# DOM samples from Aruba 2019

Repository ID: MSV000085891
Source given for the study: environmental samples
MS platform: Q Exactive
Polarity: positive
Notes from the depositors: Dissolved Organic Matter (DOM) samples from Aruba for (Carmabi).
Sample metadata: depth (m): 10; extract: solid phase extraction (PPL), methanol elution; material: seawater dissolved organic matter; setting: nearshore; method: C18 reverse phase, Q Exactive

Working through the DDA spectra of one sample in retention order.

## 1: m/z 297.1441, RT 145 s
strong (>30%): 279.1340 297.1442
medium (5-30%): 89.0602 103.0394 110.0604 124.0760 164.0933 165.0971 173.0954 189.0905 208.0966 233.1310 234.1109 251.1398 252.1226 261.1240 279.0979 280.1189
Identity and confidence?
Composition C14H21N2O5+; not identified further.
Peak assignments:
  89.0602: C4H9O2+
  103.0394: C4H7O3+
  110.0604: C6H8NO+
  124.0760: C7H10NO+
  173.0954: C12H13O+
  189.0905: C12H13O2+
  208.0966: C11H14NO3+ (C3H7NO2 lost)
  251.1398: C13H19N2O3+ (CH2O2 lost)
  252.1226: C13H18NO4+ (CH3NO lost)
  261.1240: C14H17N2O3+ (2 H2O lost)
  279.1340: C14H19N2O4+ (H2O lost)
  280.1189: C14H18NO5+ (NH3 lost)
  297.1442: precursor

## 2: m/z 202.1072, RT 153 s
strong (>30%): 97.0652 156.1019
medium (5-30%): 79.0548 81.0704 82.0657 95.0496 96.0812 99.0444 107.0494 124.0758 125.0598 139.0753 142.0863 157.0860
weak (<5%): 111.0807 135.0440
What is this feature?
Composition C9H16NO4+; not identified further.
Peak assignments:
  79.0548: C6H7+
  81.0704: C6H9+
  82.0657: C5H8N+
  95.0496: C6H7O+
  96.0812: C6H10N+
  97.0652: C6H9O+
  99.0444: C5H7O2+
  107.0494: C7H7O+ (C2H9NO3 lost)
  111.0807: C7H11O+ (C2H5NO3 lost)
  124.0758: C7H10NO+ (C2H6O3 lost)
  125.0598: C7H9O2+ (C2H7NO2 lost)
  135.0440: C8H7O2+ (CH9NO2 lost)
  139.0753: C8H11O2+ (CH5NO2 lost)
  142.0863: C7H12NO2+ (C2H4O2 lost)
  156.1019: C8H14NO2+ (CH2O2 lost)
  157.0860: C8H13O3+ (CH3NO lost)

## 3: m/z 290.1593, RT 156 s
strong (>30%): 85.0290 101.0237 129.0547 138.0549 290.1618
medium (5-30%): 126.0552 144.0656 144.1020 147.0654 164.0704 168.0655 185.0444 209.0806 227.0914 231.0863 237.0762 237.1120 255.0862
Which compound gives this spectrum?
CAR 6:1;O2, C13H23NO6, [M+H]+; acylcarnitine by its class-specific fragments.
Peak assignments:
  85.0290: C4H5O2+
  101.0237: C4H5O3+
  126.0552: C6H8NO2+
  129.0547: C6H9O3+
  138.0549: C7H8NO2+
  144.0656: C6H10NO3+
  144.1020: C7H14NO2+
  147.0654: C6H11O4+
  209.0806: C11H13O4+ (C2H11NO2 lost)
  227.0914: C11H15O5+ (C2H9NO lost)
  231.0863: C10H15O6+ (C3H9N lost)
  237.1120: C13H17O4+ (2 H2O + NH3 lost)
  290.1618: precursor

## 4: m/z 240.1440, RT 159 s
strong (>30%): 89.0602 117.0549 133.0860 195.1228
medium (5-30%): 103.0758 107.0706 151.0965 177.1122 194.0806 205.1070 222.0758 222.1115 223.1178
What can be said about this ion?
Composition C9H22NO6+; not identified further. Class: Carboxylic acids and derivatives.
Peak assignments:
  89.0602: C4H9O2+
  103.0758: C5H11O2+
  107.0706: C4H11O3+
  117.0549: C5H9O3+
  133.0860: C6H13O3+
  151.0965: C6H15O4+ (C3H7NO2 lost)
  177.1122: C8H17O4+ (CH5NO2 lost)
  195.1228: C8H19O5+ (CH3NO lost)
  205.1070: C9H17O5+ (H2O + NH3 lost)
  223.1178: C9H19O6+ (NH3 lost)

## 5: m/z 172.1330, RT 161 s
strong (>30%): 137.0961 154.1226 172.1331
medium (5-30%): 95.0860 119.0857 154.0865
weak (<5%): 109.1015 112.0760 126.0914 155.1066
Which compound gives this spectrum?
[M+H]+, C9H17NO2, C1CCCCC1(CN)CC(=O)O, gabapentin [level 2].
Peak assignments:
  95.0860: C7H11+ (C2H7NO2 lost)
  109.1015: C8H13+ (CH5NO2 lost)
  119.0857: C9H11+ (2 H2O + NH3 lost)
  137.0961: C9H13O+ (H2O + NH3 lost)
  154.1226: C9H16NO+ (H2O lost)
  155.1066: C9H15O2+ (NH3 lost)
  172.1331: precursor

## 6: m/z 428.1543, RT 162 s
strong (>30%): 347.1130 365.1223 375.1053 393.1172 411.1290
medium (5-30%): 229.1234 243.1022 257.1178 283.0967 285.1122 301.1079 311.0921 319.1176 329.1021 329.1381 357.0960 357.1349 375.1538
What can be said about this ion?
Composition C19H26NO10+; not identified further.
Peak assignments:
  229.1234: C15H17O2+
  243.1022: C15H15O3+
  257.1178: C16H17O3+
  283.0967: C17H15O4+
  285.1122: C17H17O4+
  301.1079: C17H17O5+
  311.0921: C18H15O5+
  319.1176: C17H19O6+
  329.1021: C18H17O6+ (CH9NO4 lost)
  347.1130: C18H19O7+ (CH7NO3 lost)
  375.1538: C16H25NO9+•
  393.1172: C19H21O9+ (H2O + NH3 lost)
  411.1290: C19H23O10+ (NH3 lost)

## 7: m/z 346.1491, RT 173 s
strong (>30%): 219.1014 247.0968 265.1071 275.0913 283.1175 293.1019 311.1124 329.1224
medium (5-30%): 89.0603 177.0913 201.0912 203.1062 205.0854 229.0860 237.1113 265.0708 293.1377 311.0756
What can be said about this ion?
Likely formula C15H20O8 ([M+NH4]+, ion C15H24NO8+).
Peak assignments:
  89.0603: C4H9O2+
  177.0913: C11H13O2+
  201.0912: C13H13O2+
  203.1062: C13H15O2+
  205.0854: C12H13O3+
  219.1014: C13H15O3+
  229.0860: C14H13O3+
  247.0968: C14H15O4+ (CH9NO4 lost)
  265.0708: C13H13O6+ (C2H11NO2 lost)
  265.1071: C14H17O5+ (CH7NO3 lost)
  275.0913: C15H15O5+ (H9NO3 lost)
  283.1175: C14H19O6+ (CH5NO2 lost)
  293.1019: C15H17O6+ (2 H2O + NH3 lost)
  311.1124: C15H19O7+ (H2O + NH3 lost)

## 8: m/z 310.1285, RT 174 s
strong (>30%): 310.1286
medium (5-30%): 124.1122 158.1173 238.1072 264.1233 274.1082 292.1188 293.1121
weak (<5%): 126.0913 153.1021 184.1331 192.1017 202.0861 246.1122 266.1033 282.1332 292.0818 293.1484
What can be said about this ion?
Ion formula probably C15H20NO6+.
Peak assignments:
  124.1122: C8H14N+
  126.0913: C7H12NO+
  158.1173: C8H16NO2+
  192.1017: C11H14NO2+
  202.0861: C12H12NO2+
  238.1072: C12H16NO4+ (C3H4O2 lost)
  246.1122: C14H16NO3+ (CH2O2 + H2O lost)
  264.1233: C14H18NO4+ (CH2O2 lost)
  266.1033: C13H16NO5+ (C2H4O lost)
  274.1082: C15H16NO4+ (2 H2O lost)
  282.1332: C14H20NO5+ (CO lost)
  292.1188: C15H18NO5+ (H2O lost)
  310.1286: precursor

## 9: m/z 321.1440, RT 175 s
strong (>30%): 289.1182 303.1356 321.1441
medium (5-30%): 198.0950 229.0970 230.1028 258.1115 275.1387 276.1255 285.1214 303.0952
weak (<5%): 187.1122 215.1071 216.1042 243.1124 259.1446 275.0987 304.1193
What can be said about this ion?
Composition C16H21N2O5+; not identified further.
Peak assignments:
  187.1122: C13H15O+
  215.1071: C14H15O2+
  229.0970: C13H13N2O2+ (C3H8O3 lost)
  230.1028: C10H16NO5+ (C6H5N lost)
  243.1124: C14H15N2O2+ (C2H6O3 lost)
  259.1446: C15H19N2O2+ (CH2O3 lost)
  275.1387: C15H19N2O3+ (CH2O2 lost)
  289.1182: C15H17N2O4+ (CH4O lost)
  304.1193: C16H18NO5+ (NH3 lost)
  321.1441: precursor

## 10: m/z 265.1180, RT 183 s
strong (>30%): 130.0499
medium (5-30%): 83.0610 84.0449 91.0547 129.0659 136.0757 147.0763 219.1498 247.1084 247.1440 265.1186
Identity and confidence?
[M+H]+ of Phenylacetylglutamine (C13H16N2O4); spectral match. N=C(O)CCC(N=C(O)Cc1ccccc1)C(=O)O.
Peak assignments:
  83.0610: C4H7N2+
  84.0449: C4H6NO+
  91.0547: C7H7+ benzyl/tropylium
  129.0659: C5H9N2O2+
  130.0499: C5H8NO3+
  136.0757: C8H10NO+
  147.0763: C5H11N2O3+
  247.1084: C13H15N2O3+ (H2O lost)
  265.1186: precursor

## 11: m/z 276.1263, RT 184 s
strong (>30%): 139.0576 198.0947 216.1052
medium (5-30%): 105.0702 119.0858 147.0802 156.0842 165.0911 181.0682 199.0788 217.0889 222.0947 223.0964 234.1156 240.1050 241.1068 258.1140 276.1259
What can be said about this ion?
Likely formula C12H21NO4S ([M+H]+, ion C12H22NO4S+).
Peak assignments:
  105.0702: C8H9+
  119.0858: C9H11+
  139.0576: C8H11S+
  147.0802: C10H11O+
  156.0842: C8H14NS+
  165.0911: C10H13O2+
  181.0682: C10H13OS+ (C2H9NO3 lost)
  198.0947: C10H16NOS+ (C2H6O3 lost)
  199.0788: C10H15O2S+ (C2H7NO2 lost)
  216.1052: C10H18NO2S+ (C2H4O2 lost)
  217.0889: C10H17O3S+ (C2H5NO lost)
  222.0947: C12H16NOS+ (3 H2O lost)
  234.1156: C10H20NO3S+ (C2H2O lost)
  240.1050: C12H18NO2S+ (2 H2O lost)
  276.1259: precursor

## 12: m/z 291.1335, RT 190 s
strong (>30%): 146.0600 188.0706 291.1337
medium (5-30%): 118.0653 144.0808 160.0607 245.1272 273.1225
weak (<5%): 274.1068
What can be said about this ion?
Composition C15H19N2O4+; not identified further.
Peak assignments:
  118.0653: C8H8N+
  144.0808: C10H10N+
  146.0600: C9H8NO+
  160.0607: C6H10NO4+
  188.0706: C11H10NO2+
  274.1068: C15H16NO4+ (NH3 lost)
  291.1337: precursor

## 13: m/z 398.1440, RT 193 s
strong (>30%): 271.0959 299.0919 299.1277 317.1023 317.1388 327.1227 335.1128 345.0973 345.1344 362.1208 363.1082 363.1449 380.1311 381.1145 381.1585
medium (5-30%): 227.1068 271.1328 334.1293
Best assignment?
Composition C18H24NO9+; not identified further.
Peak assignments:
  227.1068: C15H15O2+
  271.0959: C16H15O4+
  271.1328: C17H19O3+
  299.0919: C17H15O5+ (CH9NO4 lost)
  317.1023: C17H17O6+ (CH7NO3 lost)
  334.1293: C17H20NO6+ (CH2O2 + H2O lost)
  335.1128: C17H19O7+ (CH5NO2 lost)
  345.0973: C18H17O7+ (2 H2O + NH3 lost)
  363.1082: C18H19O8+ (H2O + NH3 lost)

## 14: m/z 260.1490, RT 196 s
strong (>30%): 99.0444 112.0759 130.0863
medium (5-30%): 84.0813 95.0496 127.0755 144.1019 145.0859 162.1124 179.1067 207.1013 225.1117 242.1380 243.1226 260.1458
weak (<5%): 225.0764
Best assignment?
Composition C12H22NO5+; not identified further.
Peak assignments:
  95.0496: C6H7O+
  99.0444: C5H7O2+
  127.0755: C7H11O2+
  145.0859: C7H13O3+
  162.1124: C7H16NO3+ (C5H6O2 lost)
  179.1067: C11H15O2+ (CH7NO3 lost)
  207.1013: C12H15O3+ (2 H2O + NH3 lost)
  225.1117: C12H17O4+ (H2O + NH3 lost)
  242.1380: C12H20NO4+ (H2O lost)
  243.1226: C12H19O5+ (NH3 lost)

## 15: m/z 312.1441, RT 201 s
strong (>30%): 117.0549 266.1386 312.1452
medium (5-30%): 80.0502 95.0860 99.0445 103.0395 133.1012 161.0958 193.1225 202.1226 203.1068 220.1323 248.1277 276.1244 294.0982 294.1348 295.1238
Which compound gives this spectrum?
Likely formula C15H21NO6 ([M+H]+, ion C15H22NO6+).
Peak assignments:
  80.0502: C5H6N+
  95.0860: C7H11+
  99.0445: C5H7O2+
  103.0395: C4H7O3+
  117.0549: C5H9O3+
  133.1012: C10H13+
  161.0958: C11H13O+
  193.1225: C12H17O2+
  202.1226: C13H16NO+
  203.1068: C13H15O2+
  248.1277: C14H18NO3+ (CH2O2 + H2O lost)
  266.1386: C14H20NO4+ (CH2O2 lost)
  294.1348: C15H20NO5+ (H2O lost)
  312.1452: precursor
Chance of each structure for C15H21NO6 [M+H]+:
  Domoic acid, CC(=CC=CC(C)C(=O)O)C1CNC(C(=O)O)C1CC(=O)O 0.11
  other 0.89

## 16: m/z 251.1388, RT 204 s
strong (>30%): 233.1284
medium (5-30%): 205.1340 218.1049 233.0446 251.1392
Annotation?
Composition C13H19N2O3+; not identified further.
Peak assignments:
  205.1340: C12H17N2O+ (CH2O2 lost)
  218.1049: C12H14N2O2+•
  233.1284: C13H17N2O2+ (H2O lost)
  251.1392: precursor

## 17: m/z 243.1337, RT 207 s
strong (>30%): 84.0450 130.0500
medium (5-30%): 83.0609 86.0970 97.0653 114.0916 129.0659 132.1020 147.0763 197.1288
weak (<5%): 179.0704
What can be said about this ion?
Composition C11H19N2O4+; not identified further.
Peak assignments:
  83.0609: C4H7N2+
  84.0450: C4H6NO+
  86.0970: C5H12N+
  97.0653: C6H9O+
  114.0916: C6H12NO+
  129.0659: C5H9N2O2+
  130.0500: C5H8NO3+
  132.1020: C6H14NO2+
  147.0763: C5H11N2O3+ (C6H8O lost)
  179.0704: C10H11O3+ (CH8N2O lost)
  197.1288: C10H17N2O2+ (CH2O2 lost)

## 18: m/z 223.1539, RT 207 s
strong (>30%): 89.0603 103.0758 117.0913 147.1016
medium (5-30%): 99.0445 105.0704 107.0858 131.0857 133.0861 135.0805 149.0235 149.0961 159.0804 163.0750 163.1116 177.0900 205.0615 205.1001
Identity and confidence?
Likely formula C10H22O5 ([M+H]+, ion C10H23O5+).
Peak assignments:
  89.0603: C4H9O2+
  99.0445: C5H7O2+
  103.0758: C5H11O2+
  105.0704: C8H9+
  107.0858: C8H11+
  117.0913: C6H13O2+
  133.0861: C6H13O3+ (C4H10O2 lost)
  135.0805: C9H11O+ (CH12O4 lost)
  147.1016: C7H15O3+ (C3H8O2 lost)
Chance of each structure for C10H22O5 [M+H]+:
  Tetraglyme, COCCOCCOCCOCCOC 0.06
  3,6,9,12-Tetraoxatetradecan-1-ol, CCOCCOCCOCCOCCO 0.04
  other 0.90

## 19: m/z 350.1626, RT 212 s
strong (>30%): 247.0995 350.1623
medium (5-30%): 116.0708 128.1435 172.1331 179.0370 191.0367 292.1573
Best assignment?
Likely formula C18H24ClN3O2 ([M+H]+, ion C18H25ClN3O2+).
Peak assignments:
  116.0708: C5H10NO2+
  128.1435: C8H18N+
  172.1331: C9H18NO2+
  179.0370: C9H8ClN2+
  191.0367: C10H8ClN2+
  247.0995: C14H16ClN2+
  292.1573: C16H23ClN3+ (C2H2O2 lost)
  350.1623: precursor
Chance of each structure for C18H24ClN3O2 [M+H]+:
  CCN(CCCC(C)Nc1ccnc2cc(Cl)ccc12)CC(=O)O (in silico) 0.19
  other 0.81

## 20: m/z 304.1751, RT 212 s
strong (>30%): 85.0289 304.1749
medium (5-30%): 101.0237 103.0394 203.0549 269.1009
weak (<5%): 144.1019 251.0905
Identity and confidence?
[M+H]+ of CAR 7:1;O2, C14H25NO6 (rule-based lipid annotation).
Peak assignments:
  85.0289: C4H5O2+
  101.0237: C4H5O3+
  103.0394: C4H7O3+
  144.1019: C7H14NO2+
  203.0549: C8H11O6+
  304.1749: precursor

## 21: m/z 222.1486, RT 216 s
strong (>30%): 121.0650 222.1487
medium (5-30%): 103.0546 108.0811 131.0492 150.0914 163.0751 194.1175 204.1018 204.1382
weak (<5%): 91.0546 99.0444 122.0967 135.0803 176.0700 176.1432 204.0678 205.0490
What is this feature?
Composition C13H20NO2+; not identified further.
Peak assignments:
  91.0546: C7H7+
  99.0444: C5H7O2+
  103.0546: C8H7+
  108.0811: C7H10N+
  121.0650: C8H9O+
  122.0967: C8H12N+
  135.0803: C9H11O+ (C4H9NO lost)
  150.0914: C9H12NO+ (C4H8O lost)
  163.0751: C10H11O2+ (C3H9N lost)
  176.1432: C12H18N+ (CH2O2 lost)
  194.1175: C11H16NO2+ (C2H4 lost)
  204.1382: C13H18NO+ (H2O lost)
  222.1487: precursor

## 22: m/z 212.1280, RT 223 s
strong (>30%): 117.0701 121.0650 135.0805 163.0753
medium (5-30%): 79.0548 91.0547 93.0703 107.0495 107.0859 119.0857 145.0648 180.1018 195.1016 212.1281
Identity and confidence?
Composition C11H18NO3+; not identified further.
Peak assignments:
  79.0548: C6H7+
  91.0547: C7H7+
  93.0703: C7H9+
  107.0495: C7H7O+
  107.0859: C8H11+
  117.0701: C9H9+ (C2H9NO3 lost)
  119.0857: C9H11+ (C2H7NO3 lost)
  121.0650: C8H9O+ (C3H9NO2 lost)
  135.0805: C9H11O+ (C2H7NO2 lost)
  145.0648: C10H9O+ (CH9NO2 lost)
  163.0753: C10H11O2+ (CH7NO lost)
  180.1018: C10H14NO2+ (CH4O lost)
  195.1016: C11H15O3+ (NH3 lost)
  212.1281: precursor

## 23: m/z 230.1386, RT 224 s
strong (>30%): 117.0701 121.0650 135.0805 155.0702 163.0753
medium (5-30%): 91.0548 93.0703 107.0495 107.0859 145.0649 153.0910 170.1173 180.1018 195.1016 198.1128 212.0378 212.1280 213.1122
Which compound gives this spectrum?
Composition C11H20NO4+; not identified further.
Peak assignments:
  91.0548: C7H7+
  93.0703: C7H9+
  107.0495: C7H7O+
  107.0859: C8H11+
  117.0701: C9H9+
  121.0650: C8H9O+
  135.0805: C9H11O+ (C2H9NO3 lost)
  145.0649: C10H9O+ (CH11NO3 lost)
  153.0910: C9H13O2+ (C2H7NO2 lost)
  155.0702: C8H11O3+ (C3H9NO lost)
  163.0753: C10H11O2+ (CH9NO2 lost)
  170.1173: C9H16NO2+ (C2H4O2 lost)
  180.1018: C10H14NO2+ (CH6O2 lost)
  195.1016: C11H15O3+ (H2O + NH3 lost)
  198.1128: C10H16NO3+ (CH4O lost)
  212.1280: C11H18NO3+ (H2O lost)
  213.1122: C11H17O4+ (NH3 lost)

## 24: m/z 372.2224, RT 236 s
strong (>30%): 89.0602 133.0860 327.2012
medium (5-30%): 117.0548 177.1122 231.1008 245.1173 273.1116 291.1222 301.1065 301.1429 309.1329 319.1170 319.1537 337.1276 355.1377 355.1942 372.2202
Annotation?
Likely formula C15H30O9 ([M+NH4]+, ion C15H34NO9+).
Peak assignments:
  89.0602: C4H9O2+
  117.0548: C5H9O3+
  133.0860: C6H13O3+
  177.1122: C8H17O4+
  327.2012: C14H31O8+ (CH3NO lost)
  372.2202: precursor
Chance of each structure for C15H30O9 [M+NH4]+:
  O=C(O)CCOCCOCCOCCOCCOCCOCCO 0.11
  O=COCCOCCOCCOCCOCCOCCOCCO (in silico) 0.10
  other 0.79

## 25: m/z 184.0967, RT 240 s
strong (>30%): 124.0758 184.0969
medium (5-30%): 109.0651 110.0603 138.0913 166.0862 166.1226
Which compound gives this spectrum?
Composition C9H14NO3+; not identified further.
Peak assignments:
  109.0651: C7H9O+ (C2H5NO2 lost)
  110.0603: C6H8NO+ (C3H6O2 lost)
  124.0758: C7H10NO+ (C2H4O2 lost)
  138.0913: C8H12NO+ (CH2O2 lost)
  166.0862: C9H12NO2+ (H2O lost)
  184.0969: precursor

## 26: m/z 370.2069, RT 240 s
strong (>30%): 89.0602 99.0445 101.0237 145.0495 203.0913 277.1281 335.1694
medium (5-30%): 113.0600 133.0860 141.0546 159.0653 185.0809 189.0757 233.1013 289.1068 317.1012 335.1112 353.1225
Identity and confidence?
Likely formula C15H28O9 ([M+NH4]+, ion C15H32NO9+).
Peak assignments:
  89.0602: C4H9O2+
  99.0445: C5H7O2+
  101.0237: C4H5O3+
  113.0600: C6H9O2+
  133.0860: C6H13O3+
  141.0546: C7H9O3+
  145.0495: C6H9O4+
  159.0653: C7H11O4+
  185.0809: C9H13O4+
  189.0757: C8H13O5+
  203.0913: C9H15O5+
  277.1281: C12H21O7+ (C3H11NO2 lost)
  335.1694: C15H27O8+ (H2O + NH3 lost)

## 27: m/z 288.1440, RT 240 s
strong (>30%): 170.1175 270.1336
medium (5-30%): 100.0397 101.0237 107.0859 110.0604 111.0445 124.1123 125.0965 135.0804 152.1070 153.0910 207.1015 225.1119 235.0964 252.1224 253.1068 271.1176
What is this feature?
Composition C13H22NO6+; not identified further.
Peak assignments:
  100.0397: C4H6NO2+
  101.0237: C4H5O3+
  107.0859: C8H11+
  110.0604: C6H8NO+
  111.0445: C6H7O2+
  124.1123: C8H14N+
  125.0965: C8H13O+
  135.0804: C9H11O+
  152.1070: C9H14NO+
  153.0910: C9H13O2+
  170.1175: C9H16NO2+
  207.1015: C12H15O3+ (CH7NO3 lost)
  225.1119: C12H17O4+ (CH5NO2 lost)
  235.0964: C13H15O4+ (2 H2O + NH3 lost)
  252.1224: C13H18NO4+ (2 H2O lost)
  253.1068: C13H17O5+ (H2O + NH3 lost)
  270.1336: C13H20NO5+ (H2O lost)
  271.1176: C13H19O6+ (NH3 lost)

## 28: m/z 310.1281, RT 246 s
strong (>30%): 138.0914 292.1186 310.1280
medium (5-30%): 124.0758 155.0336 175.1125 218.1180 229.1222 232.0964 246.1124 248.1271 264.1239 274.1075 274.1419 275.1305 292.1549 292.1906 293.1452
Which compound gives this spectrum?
Likely formula C15H19NO6 ([M+H]+, ion C15H20NO6+).
Peak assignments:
  124.0758: C7H10NO+
  138.0914: C8H12NO+
  155.0336: C7H7O4+
  175.1125: C12H15O+
  218.1180: C13H16NO2+ (C2H4O4 lost)
  232.0964: C13H14NO3+ (C2H6O3 lost)
  246.1124: C14H16NO3+ (CH2O2 + H2O lost)
  264.1239: C14H18NO4+ (CH2O2 lost)
  274.1075: C15H16NO4+ (2 H2O lost)
  292.1186: C15H18NO5+ (H2O lost)
  310.1280: precursor

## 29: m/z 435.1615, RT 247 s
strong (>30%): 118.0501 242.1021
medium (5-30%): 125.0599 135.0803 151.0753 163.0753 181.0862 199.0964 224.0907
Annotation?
Likely formula C17H23NO11 ([M+NH4]+, ion C17H27N2O11+).
Peak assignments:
  118.0501: C4H8NO3+
  125.0599: C7H9O2+
  135.0803: C9H11O+
  151.0753: C9H11O2+
  163.0753: C10H11O2+
  181.0862: C10H13O3+
  199.0964: C10H15O4+
  242.1021: C11H16NO5+
Chance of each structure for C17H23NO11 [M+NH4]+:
  COc1ccccc1OCC(COC(N)=O)OC1OC(C(=O)O)C(O)C(O)C1O 0.44
  other 0.56
